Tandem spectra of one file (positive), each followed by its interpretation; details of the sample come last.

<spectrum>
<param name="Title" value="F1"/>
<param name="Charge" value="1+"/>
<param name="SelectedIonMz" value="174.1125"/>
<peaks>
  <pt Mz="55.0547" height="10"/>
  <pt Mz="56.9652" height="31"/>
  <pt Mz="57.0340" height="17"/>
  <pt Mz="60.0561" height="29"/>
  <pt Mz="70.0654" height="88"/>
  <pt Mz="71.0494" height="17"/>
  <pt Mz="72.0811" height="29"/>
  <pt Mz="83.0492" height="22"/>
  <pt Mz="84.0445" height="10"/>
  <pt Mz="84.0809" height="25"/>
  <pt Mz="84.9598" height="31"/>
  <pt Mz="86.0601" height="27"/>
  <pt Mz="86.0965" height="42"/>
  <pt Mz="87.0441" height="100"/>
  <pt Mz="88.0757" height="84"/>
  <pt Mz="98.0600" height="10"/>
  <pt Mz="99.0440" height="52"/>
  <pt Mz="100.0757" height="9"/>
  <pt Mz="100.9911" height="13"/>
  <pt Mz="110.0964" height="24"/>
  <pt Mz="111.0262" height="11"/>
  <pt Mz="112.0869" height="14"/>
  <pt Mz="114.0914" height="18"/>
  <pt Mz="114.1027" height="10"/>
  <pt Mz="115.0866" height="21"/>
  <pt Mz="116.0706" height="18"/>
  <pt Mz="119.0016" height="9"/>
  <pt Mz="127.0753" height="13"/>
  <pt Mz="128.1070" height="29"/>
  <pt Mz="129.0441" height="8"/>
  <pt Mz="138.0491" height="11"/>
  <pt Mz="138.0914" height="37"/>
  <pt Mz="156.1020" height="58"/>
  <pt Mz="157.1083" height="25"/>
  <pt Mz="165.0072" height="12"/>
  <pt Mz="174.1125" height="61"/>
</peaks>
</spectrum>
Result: C8H16NO3+; most likely C8H15NO3 as [M+H]+. No structure assigned. RT 0.8 min.
Peak assignments: 174.1125: precursor | 156.1020: C8H14NO2+ (H2O lost) | 138.0914: C8H12NO+ (2 H2O lost) | 128.1070: C7H14NO+ (CH2O2 lost) | 127.0753: C7H11O2+ (CH5NO lost) | 116.0706: C5H10NO2+ (C3H6O lost) | 114.0914: C6H12NO+ (C2H4O2 lost) | 110.0964: C7H12N+ (CH2O2 + H2O lost) | 100.0757: C5H10NO+ (C3H6O2 lost) | 99.0440: C5H7O2+ (C3H9NO lost) | 98.0600: C5H8NO+ (C3H8O2 lost) | 88.0757: C4H10NO+ (C4H6O2 lost) | 87.0441: C4H7O2+ (C4H9NO lost) | 86.0965: C5H12N+ (C3H4O3 lost) | 86.0601: C4H8NO+ (C4H8O2 lost) | 84.0809: C5H10N+ (C3H6O3 lost) | 84.0445: C4H6NO+ (C4H10O2 lost) | 83.0492: C5H7O+ (C3H9NO2 lost) | 72.0811: C4H10N+ | 71.0494: C4H7O+ | 70.0654: C4H8N+ | 57.0340: C3H5O+ | 55.0547: C4H7+

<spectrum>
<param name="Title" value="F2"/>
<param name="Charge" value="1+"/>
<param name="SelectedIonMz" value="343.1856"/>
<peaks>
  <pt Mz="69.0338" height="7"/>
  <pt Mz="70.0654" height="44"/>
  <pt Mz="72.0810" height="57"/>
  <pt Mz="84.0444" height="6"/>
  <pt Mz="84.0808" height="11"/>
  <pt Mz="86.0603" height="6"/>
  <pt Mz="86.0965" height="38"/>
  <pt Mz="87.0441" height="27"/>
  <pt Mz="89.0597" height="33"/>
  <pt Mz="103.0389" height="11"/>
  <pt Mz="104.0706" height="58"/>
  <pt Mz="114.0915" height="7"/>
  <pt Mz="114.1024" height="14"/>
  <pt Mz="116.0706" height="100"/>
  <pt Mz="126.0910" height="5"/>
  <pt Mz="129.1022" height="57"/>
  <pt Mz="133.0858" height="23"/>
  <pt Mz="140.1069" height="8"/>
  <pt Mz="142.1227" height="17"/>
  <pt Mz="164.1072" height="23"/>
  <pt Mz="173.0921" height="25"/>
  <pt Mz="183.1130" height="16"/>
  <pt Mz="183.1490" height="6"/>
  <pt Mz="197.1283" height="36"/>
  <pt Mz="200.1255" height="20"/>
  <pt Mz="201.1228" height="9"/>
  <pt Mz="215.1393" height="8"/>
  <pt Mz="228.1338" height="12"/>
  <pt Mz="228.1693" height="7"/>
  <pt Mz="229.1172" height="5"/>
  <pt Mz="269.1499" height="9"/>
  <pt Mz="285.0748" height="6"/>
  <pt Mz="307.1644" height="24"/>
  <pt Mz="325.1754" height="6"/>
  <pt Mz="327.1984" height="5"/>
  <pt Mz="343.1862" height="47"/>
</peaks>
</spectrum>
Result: Ion formula probably C16H27N2O6+. RT 0.8 min.
Peak assignments: 343.1862: precursor | 325.1754: C16H25N2O5+ (H2O lost) | 307.1644: C16H23N2O4+ (2 H2O lost) | 269.1499: C13H21N2O4+ (C3H6O2 lost) | 229.1172: C10H17N2O4+ | 215.1393: C10H19N2O3+ | 201.1228: C9H17N2O3+ | 197.1283: C10H17N2O2+ | 183.1490: C10H19N2O+ | 183.1130: C9H15N2O2+ | 173.0921: C7H13N2O3+ | 164.1072: C10H14NO+ | 142.1227: C8H16NO+ | 140.1069: C8H14NO+ | 129.1022: C6H13N2O+ | 126.0910: C7H12NO+ | 116.0706: C5H10NO2+ | 114.0915: C6H12NO+ | 104.0706: C4H10NO2+ | 103.0389: C4H7O3+ | 89.0597: C4H9O2+ | 87.0441: C4H7O2+ | 86.0965: C5H12N+ | 86.0603: C4H8NO+ | 84.0808: C5H10N+ | 84.0444: C4H6NO+ | 72.0810: C4H10N+ | 70.0654: C4H8N+ | 69.0338: C4H5O+

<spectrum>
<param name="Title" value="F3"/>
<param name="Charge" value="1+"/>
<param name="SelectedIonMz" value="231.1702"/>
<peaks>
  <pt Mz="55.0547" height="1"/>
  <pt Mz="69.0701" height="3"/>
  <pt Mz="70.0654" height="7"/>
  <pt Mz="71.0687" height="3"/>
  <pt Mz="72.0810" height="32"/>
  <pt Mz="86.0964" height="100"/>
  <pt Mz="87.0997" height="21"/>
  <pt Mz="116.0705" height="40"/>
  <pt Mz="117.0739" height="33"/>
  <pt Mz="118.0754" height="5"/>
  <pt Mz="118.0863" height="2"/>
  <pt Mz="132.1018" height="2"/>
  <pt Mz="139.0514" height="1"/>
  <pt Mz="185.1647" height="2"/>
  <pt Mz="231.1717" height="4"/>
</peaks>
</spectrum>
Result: C11H23N2O3+; most likely C11H22N2O3 as [M+H]+. No structure assigned. Likely class: Carboxylic acids and derivatives. RT 0.8 min.
Peak assignments: 231.1717: precursor | 116.0705: C5H10NO2+ | 86.0964: C5H12N+ | 72.0810: C4H10N+ | 70.0654: C4H8N+

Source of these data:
Organism: Homo sapiens
Mass spectrometer: Q Exactive
Study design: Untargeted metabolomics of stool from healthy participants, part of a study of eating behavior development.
Clinical group: healthy
Material: stool
Extract: ethanol-water (9:1)
Method: C18 RP-UHPLC, Q Exactive, positive mode
Study: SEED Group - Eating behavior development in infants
